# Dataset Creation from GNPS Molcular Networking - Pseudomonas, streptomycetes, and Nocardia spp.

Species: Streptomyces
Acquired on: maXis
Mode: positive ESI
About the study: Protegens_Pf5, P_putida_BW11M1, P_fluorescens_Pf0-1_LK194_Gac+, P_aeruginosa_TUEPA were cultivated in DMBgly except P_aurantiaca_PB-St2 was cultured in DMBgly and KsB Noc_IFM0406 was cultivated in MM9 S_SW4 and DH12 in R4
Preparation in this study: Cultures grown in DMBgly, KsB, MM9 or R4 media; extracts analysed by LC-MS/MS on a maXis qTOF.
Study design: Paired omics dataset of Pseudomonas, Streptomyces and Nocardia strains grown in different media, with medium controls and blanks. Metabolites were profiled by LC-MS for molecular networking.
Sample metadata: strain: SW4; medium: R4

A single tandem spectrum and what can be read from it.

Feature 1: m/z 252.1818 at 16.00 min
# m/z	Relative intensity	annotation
67.0544	2	C5H7+ loss of C7H15N5O
68.0243	37
69.0697	1
70.0654	3	C4H8N+ loss of C8H14N4O
79.0542	1
81.0699	9	C6H9+ loss of C6H13N5O
95.0859	1
109.1012	1
110.0345	1
113.0459	1
123.1170	12	C9H15+ loss of C3H7N5O
124.1208	1
140.1437	8	C9H18N+ loss of C3H4N4O
196.1122	3
209.1761	7	C11H21N4+ loss of HNCO
230.1243	1
234.1720	3	C12H20N5+ loss of H2O
252.1824	100	C12H22N5O+ (precursor)

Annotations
1 (252.1818): Ion C12H22N5O+, likely [M+H]+ of C12H21N5O; structure open.
